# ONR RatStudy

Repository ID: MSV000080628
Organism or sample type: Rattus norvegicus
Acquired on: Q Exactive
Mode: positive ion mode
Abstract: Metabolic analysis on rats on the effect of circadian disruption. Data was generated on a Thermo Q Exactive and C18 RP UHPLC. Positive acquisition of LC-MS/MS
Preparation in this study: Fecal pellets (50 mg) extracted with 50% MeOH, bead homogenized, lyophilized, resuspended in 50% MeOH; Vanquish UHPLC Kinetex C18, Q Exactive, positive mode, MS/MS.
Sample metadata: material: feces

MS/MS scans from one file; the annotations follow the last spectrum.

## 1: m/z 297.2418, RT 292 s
Mz=280.2354 | h=16
Mz=279.2314 | h=66 | assignment=C18H31O2+ (H2O lost)
Mz=261.2212 | h=22 | assignment=C18H29O+ (2 H2O lost)
Mz=243.2107 | h=15 | assignment=C18H27+ (3 H2O lost)
Mz=165.1275 | h=19 | assignment=C11H17O+
Mz=163.1483 | h=11 | assignment=C12H19+
Mz=163.1117 | h=11 | assignment=C11H15O+
Mz=153.1274 | h=12 | assignment=C10H17O+
Mz=147.1169 | h=58 | assignment=C11H15+
Mz=145.1011 | h=8 | assignment=C11H13+
Mz=135.1168 | h=12 | assignment=C10H15+
Mz=131.0855 | h=9 | assignment=C10H11+
Mz=123.1169 | h=8 | assignment=C9H15+
Mz=121.1012 | h=17 | assignment=C9H13+
Mz=119.0857 | h=9 | assignment=C9H11+
Mz=109.1012 | h=17 | assignment=C8H13+
Mz=107.0856 | h=10 | assignment=C8H11+
Mz=105.0699 | h=9 | assignment=C8H9+
Mz=99.0805 | h=92 | assignment=C6H11O+
Mz=97.1013 | h=9 | assignment=C7H13+
Mz=95.0856 | h=33 | assignment=C7H11+
Mz=93.0699 | h=9 | assignment=C7H9+
Mz=91.0543 | h=8 | assignment=C7H7+
Mz=83.0857 | h=12 | assignment=C6H11+
Mz=81.0701 | h=38 | assignment=C6H9+
Mz=71.0859 | h=100 | assignment=C5H11+
Mz=69.0702 | h=12 | assignment=C5H9+
Mz=67.0546 | h=20 | assignment=C5H7+
## 2: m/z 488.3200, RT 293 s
Mz=488.3228 | h=100 | assignment=precursor
Mz=447.3480 | h=8
Mz=203.1066 | h=44 | assignment=C13H15O2+
Mz=187.1484 | h=15 | assignment=C14H19+
Mz=187.1117 | h=34 | assignment=C13H15O+
Mz=175.1483 | h=16 | assignment=C13H19+
Mz=173.1326 | h=17 | assignment=C13H17+
Mz=167.1066 | h=21 | assignment=C10H15O2+
Mz=159.1172 | h=9 | assignment=C12H15+
Mz=149.1325 | h=18 | assignment=C11H17+
Mz=149.0962 | h=23 | assignment=C10H13O+
Mz=147.1162 | h=12 | assignment=C11H15+
Mz=139.1120 | h=15 | assignment=C9H15O+
Mz=135.1168 | h=22 | assignment=C10H15+
Mz=135.0803 | h=9 | assignment=C9H11O+
Mz=133.1016 | h=27 | assignment=C10H13+
Mz=123.1168 | h=26 | assignment=C9H15+
Mz=121.1012 | h=46 | assignment=C9H13+
Mz=119.0855 | h=20 | assignment=C9H11+
Mz=109.1012 | h=47 | assignment=C8H13+
Mz=107.0856 | h=33 | assignment=C8H11+
Mz=105.0700 | h=9 | assignment=C8H9+
Mz=97.1008 | h=13 | assignment=C7H13+
Mz=95.0856 | h=49 | assignment=C7H11+
Mz=93.0699 | h=20 | assignment=C7H9+
Mz=81.0702 | h=30 | assignment=C6H9+
Mz=74.0968 | h=9 | assignment=C4H12N+
Mz=69.0703 | h=17 | assignment=C5H9+
## 3: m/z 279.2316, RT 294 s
Mz=279.2315 | h=100 | assignment=precursor
Mz=261.2218 | h=32 | assignment=C18H29O+ (H2O lost)
Mz=243.2107 | h=25 | assignment=C18H27+ (2 H2O lost)
Mz=173.1321 | h=13
Mz=165.1276 | h=41 | assignment=C11H17O+
Mz=163.1483 | h=14 | assignment=C12H19+
Mz=163.1118 | h=16 | assignment=C11H15O+
Mz=153.1272 | h=18 | assignment=C10H17O+
Mz=149.0235 | h=83
Mz=147.1170 | h=80 | assignment=C11H15+
Mz=135.1167 | h=15 | assignment=C10H15+
Mz=123.1171 | h=19 | assignment=C9H15+
Mz=121.1014 | h=24 | assignment=C9H13+
Mz=119.0857 | h=13 | assignment=C9H11+
Mz=109.1013 | h=34 | assignment=C8H13+
Mz=107.0857 | h=15 | assignment=C8H11+
Mz=105.0700 | h=14 | assignment=C8H9+
Mz=99.0806 | h=92 | assignment=C6H11O+
Mz=95.0856 | h=69 | assignment=C7H11+
Mz=93.0700 | h=26 | assignment=C7H9+
Mz=91.0543 | h=19 | assignment=C7H7+
Mz=83.0857 | h=19 | assignment=C6H11+
Mz=81.0701 | h=80 | assignment=C6H9+
Mz=79.0543 | h=14 | assignment=C6H7+
Mz=71.0859 | h=100 | assignment=C5H11+
Mz=69.0703 | h=19 | assignment=C5H9+
Mz=67.0546 | h=48 | assignment=C5H7+
Mz=57.0704 | h=28 | assignment=C4H9+
## 4: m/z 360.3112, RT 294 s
Mz=298.2459 | h=22
Mz=297.2420 | h=98 | assignment=C18H33O3+ (C2H9NO lost)
Mz=280.2348 | h=21
Mz=279.2315 | h=100 | assignment=C18H31O2+ (C2H11NO2 lost)
Mz=261.2216 | h=13 | assignment=C18H29O+ (C2H13NO3 lost)
Mz=243.2115 | h=12 | assignment=C18H27+
Mz=173.1320 | h=5 | assignment=C13H17+
Mz=167.1435 | h=4
Mz=165.1273 | h=10 | assignment=C11H17O+
Mz=163.1485 | h=7 | assignment=C12H19+
Mz=163.1119 | h=4
Mz=161.1333 | h=4
Mz=149.1324 | h=4 | assignment=C11H17+
Mz=147.1170 | h=20 | assignment=C11H15+
Mz=145.1011 | h=4
Mz=135.1172 | h=7 | assignment=C10H15+
Mz=131.0854 | h=4
Mz=123.1167 | h=5 | assignment=C9H15+
Mz=121.1015 | h=8 | assignment=C9H13+
Mz=109.1012 | h=11 | assignment=C8H13+
Mz=107.0856 | h=6 | assignment=C8H11+
Mz=105.0699 | h=4
Mz=99.0805 | h=26 | assignment=C6H11O+
Mz=95.0856 | h=13 | assignment=C7H11+
Mz=93.0701 | h=5 | assignment=C7H9+
Mz=81.0700 | h=15 | assignment=C6H9+
Mz=71.0859 | h=23 | assignment=C5H11+
Mz=67.0546 | h=7 | assignment=C5H7+
## 5: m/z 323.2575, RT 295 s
Mz=323.2560 | h=21 | assignment=precursor
Mz=306.2500 | h=5
Mz=306.2129 | h=15
Mz=305.2469 | h=35 | assignment=C20H33O2+ (H2O lost)
Mz=305.2106 | h=60
Mz=287.2355 | h=5 | assignment=C20H31O+ (2 H2O lost)
Mz=277.2167 | h=5 | assignment=C18H29O2+ (C2H6O lost)
Mz=165.1275 | h=11 | assignment=C11H17O+
Mz=163.0752 | h=6 | assignment=C10H11O2+
Mz=149.1328 | h=6 | assignment=C11H17+
Mz=135.1168 | h=10 | assignment=C10H15+
Mz=125.0963 | h=12 | assignment=C8H13O+
Mz=123.0441 | h=100 | assignment=C7H7O2+
Mz=121.1011 | h=15 | assignment=C9H13+
Mz=113.0963 | h=12 | assignment=C7H13O+
Mz=109.1012 | h=13 | assignment=C8H13+
Mz=107.0855 | h=13 | assignment=C8H11+
Mz=105.0700 | h=5 | assignment=C8H9+
Mz=97.1014 | h=16 | assignment=C7H13+
Mz=95.0854 | h=24 | assignment=C7H11+
Mz=93.0700 | h=18 | assignment=C7H9+
Mz=85.1014 | h=11 | assignment=C6H13+
Mz=83.0857 | h=10 | assignment=C6H11+
Mz=81.0700 | h=26 | assignment=C6H9+
Mz=69.0705 | h=5 | assignment=C5H9+
Mz=67.0545 | h=18 | assignment=C5H7+
Mz=57.0704 | h=5 | assignment=C4H9+
Mz=55.0548 | h=6 | assignment=C4H7+
## 6: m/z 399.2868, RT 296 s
Mz=358.2827 | h=37
Mz=357.2793 | h=100 | assignment=C24H37O2+ (C2H2O lost)
Mz=340.2721 | h=12
Mz=339.2686 | h=34 | assignment=C24H35O+ (C2H4O2 lost)
Mz=321.2578 | h=18 | assignment=C24H33+ (C2H6O3 lost)
Mz=243.2109 | h=14 | assignment=C18H27+
Mz=229.1953 | h=15 | assignment=C17H25+
Mz=215.1799 | h=17 | assignment=C16H23+
Mz=203.1794 | h=9 | assignment=C15H23+
Mz=201.1640 | h=9 | assignment=C15H21+
Mz=195.1381 | h=19 | assignment=C12H19O2+
Mz=189.1638 | h=16 | assignment=C14H21+
Mz=181.1225 | h=11 | assignment=C11H17O2+
Mz=175.1483 | h=15 | assignment=C13H19+
Mz=163.1483 | h=6 | assignment=C12H19+
Mz=161.1327 | h=14 | assignment=C12H17+
Mz=149.1327 | h=14 | assignment=C11H17+
Mz=147.1168 | h=13 | assignment=C11H15+
Mz=135.1169 | h=19 | assignment=C10H15+
Mz=133.1013 | h=10 | assignment=C10H13+
Mz=121.1012 | h=13 | assignment=C9H13+
Mz=119.0856 | h=8 | assignment=C9H11+
Mz=109.1013 | h=12 | assignment=C8H13+
Mz=107.0856 | h=14 | assignment=C8H11+
Mz=105.0699 | h=8 | assignment=C8H9+
Mz=95.0856 | h=17 | assignment=C7H11+
Mz=93.0700 | h=9 | assignment=C7H9+
Mz=81.0701 | h=22 | assignment=C6H9+
## 7: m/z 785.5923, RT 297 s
Mz=358.2824 | h=22
Mz=357.2792 | h=100 | assignment=C24H37O2+
Mz=340.2719 | h=3
Mz=339.2684 | h=14 | assignment=C24H35O+
Mz=321.2575 | h=6 | assignment=C24H33+
Mz=275.2004 | h=4
Mz=261.1848 | h=3
Mz=247.1692 | h=5 | assignment=C16H23O2+
Mz=243.2107 | h=5 | assignment=C18H27+
Mz=229.1951 | h=4 | assignment=C17H25+
Mz=221.1539 | h=5 | assignment=C14H21O2+
Mz=215.1796 | h=8 | assignment=C16H23+
Mz=203.1795 | h=3
Mz=201.1637 | h=3
Mz=195.1380 | h=6 | assignment=C12H19O2+
Mz=189.1639 | h=4
Mz=181.1222 | h=3
Mz=175.1482 | h=5 | assignment=C13H19+
Mz=163.1483 | h=3
Mz=161.1326 | h=5 | assignment=C12H17+
Mz=149.1326 | h=5 | assignment=C11H17+
Mz=147.1169 | h=4 | assignment=C11H15+
Mz=135.1168 | h=7 | assignment=C10H15+
Mz=121.1012 | h=4
Mz=109.1012 | h=4
Mz=107.0855 | h=4
Mz=95.0856 | h=4 | assignment=C7H11+
Mz=81.0701 | h=5 | assignment=C6H9+
## 8: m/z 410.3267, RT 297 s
Mz=358.2824 | h=31
Mz=357.2791 | h=100 | assignment=C24H37O2+ (2 H2O + NH3 lost)
Mz=340.2717 | h=4
Mz=339.2685 | h=13 | assignment=C24H35O+ (H9NO3 lost)
Mz=321.2574 | h=6 | assignment=C24H33+ (H11NO4 lost)
Mz=275.2003 | h=4
Mz=261.1848 | h=4
Mz=247.1693 | h=5
Mz=243.2108 | h=5
Mz=229.1948 | h=4
Mz=221.1539 | h=6 | assignment=C14H21O2+
Mz=215.1797 | h=10 | assignment=C16H23+
Mz=203.1795 | h=3
Mz=201.1637 | h=4 | assignment=C15H21+
Mz=195.1380 | h=6 | assignment=C12H19O2+
Mz=189.1638 | h=5 | assignment=C14H21+
Mz=181.1222 | h=4 | assignment=C11H17O2+
Mz=175.1481 | h=6 | assignment=C13H19+
Mz=163.1482 | h=4 | assignment=C12H19+
Mz=161.1327 | h=6 | assignment=C12H17+
Mz=149.1326 | h=7 | assignment=C11H17+
Mz=147.1169 | h=7 | assignment=C11H15+
Mz=135.1169 | h=9 | assignment=C10H15+
Mz=121.1012 | h=6 | assignment=C9H13+
Mz=109.1012 | h=5 | assignment=C8H13+
Mz=107.0855 | h=4 | assignment=C8H11+
Mz=95.0856 | h=6 | assignment=C7H11+
Mz=81.0701 | h=7 | assignment=C6H9+
## 9: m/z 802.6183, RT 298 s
Mz=413.2665 | h=7 | assignment=C26H37O4+
Mz=410.3258 | h=5 | assignment=C24H44NO4+
Mz=409.3146 | h=4 | assignment=C21H45O7+
Mz=408.3110 | h=3
Mz=375.2891 | h=8 | assignment=C24H39O3+
Mz=374.2771 | h=4
Mz=373.2741 | h=3
Mz=358.2823 | h=23
Mz=357.2791 | h=100 | assignment=C24H37O2+
Mz=356.2667 | h=7
Mz=355.2633 | h=6 | assignment=C24H35O2+
Mz=340.2719 | h=3
Mz=339.2683 | h=11 | assignment=C24H35O+
Mz=321.2574 | h=4
Mz=275.2003 | h=3
Mz=247.1691 | h=3
Mz=243.2107 | h=4
Mz=229.1950 | h=3
Mz=221.1539 | h=4
Mz=215.1796 | h=6 | assignment=C16H23+
Mz=195.1380 | h=5 | assignment=C12H19O2+
Mz=189.1636 | h=3
Mz=175.1481 | h=4
Mz=161.1327 | h=3
Mz=149.1325 | h=3
Mz=147.1167 | h=3
Mz=135.1168 | h=4 | assignment=C10H15+
Mz=81.0701 | h=3
## 10: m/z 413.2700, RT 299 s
Mz=413.2664 | h=100 | assignment=precursor
Mz=373.2740 | h=4
Mz=359.2866 | h=3
Mz=355.2634 | h=13 | assignment=C24H35O2+ (C2H2O2 lost)
Mz=337.2524 | h=5 | assignment=C24H33O+ (C2H4O3 lost)
Mz=319.2421 | h=1 | assignment=C24H31+ (C2H6O4 lost)
Mz=261.1842 | h=1 | assignment=C17H25O2+
Mz=247.1689 | h=1 | assignment=C16H23O2+
Mz=227.1792 | h=1 | assignment=C17H23+
Mz=213.1638 | h=1 | assignment=C16H21+
Mz=211.1476 | h=1 | assignment=C16H19+
Mz=185.1322 | h=1 | assignment=C14H17+
Mz=173.1327 | h=1 | assignment=C13H17+
Mz=161.1323 | h=1 | assignment=C12H17+
Mz=159.1169 | h=2 | assignment=C12H15+
Mz=147.1168 | h=2 | assignment=C11H15+
Mz=145.1013 | h=1 | assignment=C11H13+
Mz=135.1169 | h=2 | assignment=C10H15+
Mz=133.1013 | h=1 | assignment=C10H13+
Mz=121.1013 | h=1 | assignment=C9H13+
Mz=119.0857 | h=1 | assignment=C9H11+
Mz=109.1013 | h=2 | assignment=C8H13+
Mz=107.0855 | h=2 | assignment=C8H11+
Mz=105.0699 | h=1 | assignment=C8H9+
Mz=98.9841 | h=1
Mz=95.0855 | h=2 | assignment=C7H11+
Mz=93.0701 | h=1 | assignment=C7H9+
Mz=81.0701 | h=2 | assignment=C6H9+
## 11: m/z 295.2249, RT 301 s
Mz=295.2259 | h=26 | assignment=precursor
Mz=277.2159 | h=100 | assignment=C18H29O2+ (H2O lost)
Mz=277.1802 | h=29
Mz=163.1122 | h=20 | assignment=C11H15O+
Mz=161.1326 | h=19 | assignment=C12H17+
Mz=151.1120 | h=42 | assignment=C10H15O+
Mz=147.1166 | h=26 | assignment=C11H15+
Mz=137.0595 | h=55 | assignment=C8H9O2+
Mz=135.1170 | h=22 | assignment=C10H15+
Mz=133.1013 | h=30 | assignment=C10H13+
Mz=123.1170 | h=20 | assignment=C9H15+
Mz=121.1012 | h=26 | assignment=C9H13+
Mz=119.0855 | h=22 | assignment=C9H11+
Mz=111.0806 | h=24 | assignment=C7H11O+
Mz=109.1013 | h=31 | assignment=C8H13+
Mz=107.0855 | h=34 | assignment=C8H11+
Mz=99.0806 | h=50 | assignment=C6H11O+
Mz=97.1014 | h=28 | assignment=C7H13+
Mz=95.0856 | h=51 | assignment=C7H11+
Mz=93.0700 | h=40 | assignment=C7H9+
Mz=89.0598 | h=18
Mz=83.0858 | h=47 | assignment=C6H11+
Mz=81.0701 | h=69 | assignment=C6H9+
Mz=71.0859 | h=50 | assignment=C5H11+
Mz=69.0703 | h=25 | assignment=C5H9+
Mz=67.0547 | h=52 | assignment=C5H7+
Mz=57.0705 | h=22 | assignment=C4H9+
Mz=55.0548 | h=19 | assignment=C4H7+
## 12: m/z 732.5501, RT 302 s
Mz=447.3469 | h=3
Mz=340.1972 | h=2
Mz=339.1939 | h=5 | assignment=C22H27O3+
Mz=322.1873 | h=2
Mz=321.1824 | h=7
Mz=233.1752 | h=4
Mz=175.1330 | h=14 | assignment=C9H19O3+
Mz=118.0944 | h=2
Mz=117.0911 | h=36 | assignment=C6H13O2+
Mz=115.0755 | h=7 | assignment=C6H11O2+
Mz=101.0963 | h=2
Mz=99.0803 | h=2
Mz=60.0530 | h=1
Mz=59.0497 | h=100 | assignment=C3H7O+
Mz=57.0341 | h=8 | assignment=C3H5O+
## 13: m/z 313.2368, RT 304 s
Mz=296.2295 | h=25
Mz=295.2264 | h=100 | assignment=C18H31O3+ (H2O lost)
Mz=294.2137 | h=5
Mz=278.2199 | h=11
Mz=277.2159 | h=55 | assignment=C18H29O2+ (2 H2O lost)
Mz=185.0966 | h=7
Mz=179.1439 | h=5 | assignment=C12H19O+
Mz=151.1123 | h=10 | assignment=C10H15O+
Mz=149.1325 | h=5 | assignment=C11H17+
Mz=137.0963 | h=6 | assignment=C9H13O+
Mz=135.1168 | h=9 | assignment=C10H15+
Mz=123.1171 | h=5 | assignment=C9H15+
Mz=121.1012 | h=7 | assignment=C9H13+
Mz=119.0857 | h=7 | assignment=C9H11+
Mz=109.1014 | h=7 | assignment=C8H13+
Mz=107.0855 | h=8 | assignment=C8H11+
Mz=99.0806 | h=11 | assignment=C6H11O+
Mz=97.1013 | h=6 | assignment=C7H13+
Mz=95.0856 | h=15 | assignment=C7H11+
Mz=93.0701 | h=12 | assignment=C7H9+
Mz=83.0858 | h=7 | assignment=C6H11+
Mz=81.0701 | h=15 | assignment=C6H9+
Mz=79.0545 | h=5 | assignment=C6H7+
Mz=71.0858 | h=14 | assignment=C5H11+
Mz=69.0702 | h=10 | assignment=C5H9+
Mz=67.0546 | h=13 | assignment=C5H7+
Mz=57.0705 | h=7 | assignment=C4H9+
Mz=55.0549 | h=5 | assignment=C4H7+
## 14: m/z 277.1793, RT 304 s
Mz=277.1816 | h=9 | assignment=precursor
Mz=259.1692 | h=6 | assignment=C17H23O2+ (H2O lost)
Mz=235.1699 | h=5 | assignment=C15H23O2+ (C2H2O lost)
Mz=222.1218 | h=8
Mz=221.1174 | h=55 | assignment=C13H17O3+ (C4H8 lost)
Mz=204.1109 | h=2
Mz=203.1067 | h=19 | assignment=C13H15O2+ (C4H10O lost)
Mz=166.0585 | h=12
Mz=165.0548 | h=100 | assignment=C9H9O3+
Mz=161.1326 | h=2
Mz=149.1324 | h=5 | assignment=C11H17+
Mz=148.0475 | h=5
Mz=147.1167 | h=2
Mz=147.0441 | h=60 | assignment=C9H7O2+
Mz=135.1165 | h=6 | assignment=C10H15+
Mz=121.1013 | h=9 | assignment=C9H13+
Mz=109.1012 | h=4
Mz=107.0857 | h=8 | assignment=C8H11+
Mz=105.0698 | h=3
Mz=95.0857 | h=6 | assignment=C7H11+
Mz=93.0701 | h=8 | assignment=C7H9+
Mz=91.0542 | h=4
Mz=83.0857 | h=4
Mz=81.0701 | h=5 | assignment=C6H9+
Mz=79.0544 | h=4 | assignment=C6H7+
Mz=69.0701 | h=3
Mz=67.0546 | h=3
Mz=57.0704 | h=53 | assignment=C4H9+
## 15: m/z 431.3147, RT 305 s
Mz=431.3165 | h=72 | assignment=precursor
Mz=414.3099 | h=38
Mz=413.3038 | h=100 | assignment=C27H41O3+ (H2O lost)
Mz=395.2944 | h=61 | assignment=C27H39O2+ (2 H2O lost)
Mz=391.2257 | h=28
Mz=377.2833 | h=28 | assignment=C27H37O+ (3 H2O lost)
Mz=213.1640 | h=23 | assignment=C16H21+
Mz=201.1639 | h=22 | assignment=C15H21+
Mz=175.1118 | h=39 | assignment=C12H15O+
Mz=161.1324 | h=38 | assignment=C12H17+
Mz=159.1170 | h=31 | assignment=C12H15+
Mz=149.1327 | h=22 | assignment=C11H17+
Mz=149.0966 | h=24 | assignment=C10H13O+
Mz=147.1168 | h=37 | assignment=C11H15+
Mz=145.1014 | h=44 | assignment=C11H13+
Mz=135.1167 | h=39 | assignment=C10H15+
Mz=135.0806 | h=41 | assignment=C9H11O+
Mz=133.1015 | h=51 | assignment=C10H13+
Mz=123.1169 | h=32 | assignment=C9H15+
Mz=121.1014 | h=52 | assignment=C9H13+
Mz=119.0855 | h=84 | assignment=C9H11+
Mz=109.1014 | h=71 | assignment=C8H13+
Mz=107.0856 | h=53 | assignment=C8H11+
Mz=105.0700 | h=29 | assignment=C8H9+
Mz=95.0857 | h=85 | assignment=C7H11+
Mz=93.0700 | h=37 | assignment=C7H9+
Mz=83.0857 | h=37 | assignment=C6H11+
Mz=81.0701 | h=51 | assignment=C6H9+
## 16: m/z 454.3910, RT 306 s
Mz=402.3451 | h=13
Mz=401.3419 | h=37 | assignment=C27H45O2+ (2 H2O + NH3 lost)
Mz=384.3354 | h=20
Mz=383.3313 | h=66 | assignment=C27H43O+ (H9NO3 lost)
Mz=314.2764 | h=21
Mz=313.2731 | h=100 | assignment=C19H37O3+
Mz=299.2583 | h=9 | assignment=C18H35O3+
Mz=282.2790 | h=9 | assignment=C18H36NO+
Mz=173.1326 | h=10 | assignment=C13H17+
Mz=159.1169 | h=12 | assignment=C12H15+
Mz=155.0108 | h=9
Mz=149.0964 | h=9 | assignment=C10H13O+
Mz=145.1014 | h=11 | assignment=C11H13+
Mz=133.1010 | h=11 | assignment=C10H13+
Mz=123.1170 | h=16 | assignment=C9H15+
Mz=121.1012 | h=15 | assignment=C9H13+
Mz=119.0855 | h=10 | assignment=C9H11+
Mz=109.1013 | h=27 | assignment=C8H13+
Mz=107.0856 | h=13 | assignment=C8H11+
Mz=105.0700 | h=9 | assignment=C8H9+
Mz=95.0856 | h=30 | assignment=C7H11+
Mz=93.0701 | h=11 | assignment=C7H9+
Mz=85.1014 | h=11 | assignment=C6H13+
Mz=83.0857 | h=11 | assignment=C6H11+
Mz=81.0701 | h=25 | assignment=C6H9+
Mz=71.0859 | h=10 | assignment=C5H11+
Mz=69.0702 | h=17 | assignment=C5H9+
Mz=57.0704 | h=15 | assignment=C4H9+
## 17: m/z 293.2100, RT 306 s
Mz=293.2104 | h=100 | assignment=precursor
Mz=275.1998 | h=18 | assignment=C18H27O2+ (H2O lost)
Mz=251.1255 | h=9
Mz=177.1272 | h=8 | assignment=C12H17O+
Mz=168.1017 | h=10
Mz=165.1275 | h=8 | assignment=C11H17O+
Mz=163.1116 | h=8 | assignment=C11H15O+
Mz=159.1169 | h=9 | assignment=C12H15+
Mz=151.1119 | h=37 | assignment=C10H15O+
Mz=149.1327 | h=10 | assignment=C11H17+
Mz=135.1164 | h=8 | assignment=C10H15+
Mz=121.1011 | h=12 | assignment=C9H13+
Mz=119.0855 | h=8 | assignment=C9H11+
Mz=109.1013 | h=17 | assignment=C8H13+
Mz=107.0856 | h=15 | assignment=C8H11+
Mz=105.0699 | h=10 | assignment=C8H9+
Mz=99.0803 | h=8 | assignment=C6H11O+
Mz=97.0647 | h=10 | assignment=C6H9O+
Mz=95.0855 | h=27 | assignment=C7H11+
Mz=95.0489 | h=10 | assignment=C6H7O+
Mz=93.0699 | h=17 | assignment=C7H9+
Mz=91.0543 | h=11 | assignment=C7H7+
Mz=83.0856 | h=10 | assignment=C6H11+
Mz=81.0701 | h=23 | assignment=C6H9+
Mz=71.0858 | h=12 | assignment=C5H11+
Mz=69.0703 | h=12 | assignment=C5H9+
Mz=67.0546 | h=14 | assignment=C5H7+
Mz=57.0703 | h=9 | assignment=C4H9+
## 18: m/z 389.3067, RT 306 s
Mz=372.2983 | h=34
Mz=371.2949 | h=100 | assignment=C25H39O2+ (H2O lost)
Mz=339.2687 | h=14 | assignment=C24H35O+ (CH6O2 lost)
Mz=289.2155 | h=12 | assignment=C19H29O2+
Mz=261.1849 | h=9 | assignment=C17H25O2+
Mz=235.1696 | h=22 | assignment=C15H23O2+
Mz=215.1798 | h=16 | assignment=C16H23+
Mz=209.1539 | h=8 | assignment=C13H21O2+
Mz=203.1794 | h=11 | assignment=C15H23+
Mz=201.1639 | h=10 | assignment=C15H21+
Mz=189.1640 | h=16 | assignment=C14H21+
Mz=175.1483 | h=22 | assignment=C13H19+
Mz=163.1482 | h=9 | assignment=C12H19+
Mz=161.1327 | h=52 | assignment=C12H17+
Mz=151.1118 | h=13 | assignment=C10H15O+
Mz=149.1327 | h=20 | assignment=C11H17+
Mz=147.1169 | h=22 | assignment=C11H15+
Mz=135.1168 | h=33 | assignment=C10H15+
Mz=133.1012 | h=16 | assignment=C10H13+
Mz=121.1013 | h=18 | assignment=C9H13+
Mz=119.0855 | h=12 | assignment=C9H11+
Mz=115.0754 | h=19 | assignment=C6H11O2+
Mz=109.1012 | h=18 | assignment=C8H13+
Mz=107.0856 | h=19 | assignment=C8H11+
Mz=105.0699 | h=9 | assignment=C8H9+
Mz=95.0856 | h=22 | assignment=C7H11+
Mz=93.0701 | h=11 | assignment=C7H9+
Mz=81.0701 | h=50 | assignment=C6H9+
## 19: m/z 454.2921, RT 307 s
Mz=393.2406 | h=3
Mz=383.3310 | h=3
Mz=314.2768 | h=20
Mz=313.2731 | h=100 | assignment=C19H37O3+
Mz=283.2819 | h=3
Mz=282.2784 | h=9 | assignment=C18H36NO+
Mz=173.1320 | h=3
Mz=161.1325 | h=3
Mz=159.1169 | h=3
Mz=155.0104 | h=9 | assignment=C3H8O5P+
Mz=145.1014 | h=3
Mz=135.1170 | h=4 | assignment=C10H15+
Mz=123.1168 | h=5 | assignment=C9H15+
Mz=121.1011 | h=5 | assignment=C9H13+
Mz=119.0854 | h=4
Mz=109.1013 | h=10 | assignment=C8H13+
Mz=107.0856 | h=5 | assignment=C8H11+
Mz=97.1014 | h=3
Mz=95.0856 | h=11 | assignment=C7H11+
Mz=93.0699 | h=3
Mz=85.1013 | h=5 | assignment=C6H13+
Mz=83.0857 | h=6 | assignment=C6H11+
Mz=81.0700 | h=10 | assignment=C6H9+
Mz=71.0859 | h=8 | assignment=C5H11+
Mz=69.0704 | h=5 | assignment=C5H9+
Mz=67.0546 | h=3
Mz=62.0605 | h=25 | assignment=C2H8NO+
Mz=57.0704 | h=10 | assignment=C4H9+
## 20: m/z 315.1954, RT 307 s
Mz=315.1954 | h=62 | assignment=precursor
Mz=270.1931 | h=2
Mz=269.1898 | h=7 | assignment=C19H25O+ (CH2O2 lost)
Mz=251.1785 | h=1 | assignment=C19H23+ (CH2O2 + H2O lost)
Mz=228.1465 | h=1
Mz=227.1779 | h=1
Mz=227.1434 | h=6 | assignment=C16H19O+ (C4H8O2 lost)
Mz=213.1275 | h=5 | assignment=C15H17O+
Mz=209.1329 | h=2 | assignment=C16H17+
Mz=200.1154 | h=1
Mz=199.1117 | h=8 | assignment=C14H15O+
Mz=188.1152 | h=14
Mz=187.1119 | h=100 | assignment=C13H15O+
Mz=171.0807 | h=3 | assignment=C12H11O+
Mz=157.0648 | h=1 | assignment=C11H9O+
Mz=147.0805 | h=4 | assignment=C10H11O+
Mz=145.0648 | h=3 | assignment=C10H9O+
Mz=131.0856 | h=2 | assignment=C10H11+
Mz=107.0858 | h=1 | assignment=C8H11+
## 21: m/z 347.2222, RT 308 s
Mz=347.2223 | h=20 | assignment=precursor
Mz=330.2151 | h=8
Mz=329.2112 | h=23 | assignment=C21H29O3+ (H2O lost)
Mz=319.1914 | h=4
Mz=312.2036 | h=4
Mz=311.1999 | h=13 | assignment=C21H27O2+ (2 H2O lost)
Mz=231.1380 | h=5 | assignment=C15H19O2+
Mz=217.1227 | h=10 | assignment=C14H17O2+
Mz=205.1226 | h=13 | assignment=C13H17O2+
Mz=204.1106 | h=7
Mz=203.1068 | h=44 | assignment=C13H15O2+
Mz=199.1118 | h=6 | assignment=C14H15O+
Mz=191.1066 | h=9 | assignment=C12H15O2+
Mz=189.0910 | h=7 | assignment=C12H13O2+
Mz=177.1274 | h=10 | assignment=C12H17O+
Mz=177.0911 | h=12 | assignment=C11H13O2+
Mz=175.1117 | h=6 | assignment=C12H15O+
Mz=166.0945 | h=8
Mz=165.0912 | h=100 | assignment=C10H13O2+
Mz=164.0834 | h=11 | assignment=C10H12O2+•
Mz=159.1170 | h=7 | assignment=C12H15+
Mz=149.0962 | h=8 | assignment=C10H13O+
Mz=135.1170 | h=5 | assignment=C10H15+
Mz=107.0856 | h=6 | assignment=C8H11+
Mz=95.0856 | h=7 | assignment=C7H11+
Mz=93.0699 | h=5 | assignment=C7H9+
Mz=81.0701 | h=7 | assignment=C6H9+
Mz=69.0703 | h=4 | assignment=C5H9+
## 22: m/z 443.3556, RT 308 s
Mz=425.3442 | h=6 | assignment=C29H45O2+ (H2O lost)
Mz=403.1563 | h=5
Mz=190.1303 | h=2
Mz=189.1277 | h=12 | assignment=C13H17O+
Mz=175.1121 | h=3
Mz=165.0913 | h=9 | assignment=C10H13O2+
Mz=161.1323 | h=4
Mz=159.1172 | h=3
Mz=150.0996 | h=11
Mz=149.1324 | h=3
Mz=149.0963 | h=100 | assignment=C10H13O+
Mz=147.1168 | h=5 | assignment=C11H15+
Mz=145.1010 | h=2
Mz=135.1169 | h=4 | assignment=C10H15+
Mz=133.1016 | h=4
Mz=131.0859 | h=2
Mz=123.1168 | h=5 | assignment=C9H15+
Mz=121.1011 | h=6 | assignment=C9H13+
Mz=119.0856 | h=4 | assignment=C9H11+
Mz=109.1011 | h=7 | assignment=C8H13+
Mz=107.0856 | h=6 | assignment=C8H11+
Mz=97.1014 | h=2
Mz=95.0855 | h=8 | assignment=C7H11+
Mz=93.0699 | h=3
Mz=83.0857 | h=3
Mz=81.0700 | h=9 | assignment=C6H9+
Mz=69.0702 | h=5 | assignment=C5H9+
Mz=67.0547 | h=3

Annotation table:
1 (297.2418): Composition C18H33O3+; not identified further. Confidence 1.00.
2 (488.3200): Level 4: C25H46NO8+.
3 (279.2316): Composition C18H31O2+; not identified further. Class: Fatty Acyls. Confidence 1.00.
4 (360.3112): Ion C20H42NO4+, likely [M+NH4]+ of C20H38O4; structure open. Class: Fatty Acyls. Confidence 0.91.
5 (323.2575): Composition C20H35O3+; not identified further.
6 (399.2868): Composition C26H39O3+; not identified further. Class: Steroids and steroid derivatives. Confidence 0.95.
7 (785.5923): Composition C48H81O8+; not identified further. Class: Steroids and steroid derivatives. Confidence 1.00.
Possible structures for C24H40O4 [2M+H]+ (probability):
Hyodeoxycholic acid, CC(CCC(=O)O)C1CCC2C3CC(O)C4CC(O)CCC4(C)C3CCC12C (0.30)
ChenoDeoxyCholic acid, CC(CCC(=O)O)C1CCC2C3C(O)CC4CC(O)CCC4(C)C3CCC12C (0.12)
CC(CCC(=O)O)C1CCC2C3CCC4CC(O)CCC4(C)C3C(O)CC12C (0.04)
not listed (0.54)
8 (410.3267): Deoxycholic acid, C24H40O4, [M+NH4]+, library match (level 2). SMILES CC(CCC(=O)O)C1CCC2C3CCC4CC(O)CCC4(C)C3CC(O)C12C Ambiguous: ChenoDeoxyCholic acid (CC(CCC(=O)O)C1CCC2C3C(O)CC4CC(O)CCC4(C)C3CCC12C) fits too. Belongs to Lipids and lipid-like molecules > Steroids and steroid derivatives.
9 (802.6183): Composition C48H84NO8+; not identified further. This ion alone may not settle the call. Confidence 0.98.
10 (413.2700): Level 4: C26H36O4 | [M+H]+.
11 (295.2249): Composition C18H31O3+; not identified further. Confidence 1.00.
12 (732.5501): [M+NH4]+ of C36H74O13: PPG (12), CC(O)COC(C)COC(C)COC(C)COC(C)COC(C)COC(C)COC(C)COC(C)COC(C)COC(C)COC(C)CO. Class: Organooxygen compounds. Confidence 0.95.
Possible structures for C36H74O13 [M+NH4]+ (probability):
PPG (12), CC(O)COC(C)COC(C)COC(C)COC(C)COC(C)COC(C)COC(C)COC(C)COC(C)COC(C)COC(C)CO (0.95)
not listed (0.05)
13 (313.2368): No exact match. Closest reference: FA 18:1;O2 ([M+H-H2O]+ 297.2424), shifted by +15.9949 (+O). That gives C18H33O4+. The formula is firmer than the structure.
14 (277.1793): Composition C17H25O3+; not identified further. Class: Cinnamic acids and derivatives. Confidence 1.00.
15 (431.3147): Composition C27H43O4+; not identified further. Class: Steroids and steroid derivatives.
16 (454.3910): Composition C27H52NO4+; not identified further. Class: Steroids and steroid derivatives.
17 (293.2100): Composition C18H29O3+; not identified further.
18 (389.3067): Composition C25H41O3+; not identified further. Class: Steroids and steroid derivatives.
Possible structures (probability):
COC(=O)CCC(C)C1CCC2C3CC(O)C4CC(O)CCC4(C)C3CCC12C as [M+H-H2O]+ (0.18)
COC(=O)CCC(C)C1CCC2C3CC=C4CC(O)CCC4(C)C3CCC12C as [M+H]+ (0.08)
not listed (0.74)
19 (454.2921): [M+H]+ of LPE 16:0, C21H44NO7P (rule-based lipid annotation).
20 (315.1954): C20H26O3, seen as [M+H]+. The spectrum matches 1,4a-dimethyl-9-oxo-7-propan-2-yl-3,4,10,10a-tetrahydro-2H-phenanthrene-1-carboxylic acid, CC(C)c1ccc2c(c1)C(=O)CC1C(C)(C(=O)O)CCCC21C (MSI level 2). Compound class: Prenol lipids.
21 (347.2222): Ion C21H31O4+, likely [M+H]+ of C21H30O4; structure open.
Possible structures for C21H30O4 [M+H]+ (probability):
Cc1c(C)c2c(c(C)c1O)C=CC(C)(CCCC(C)CCC(=O)O)O2 (in silico) (0.13)
not listed (0.87)
22 (443.3556): Composition C29H47O3+; not identified further.
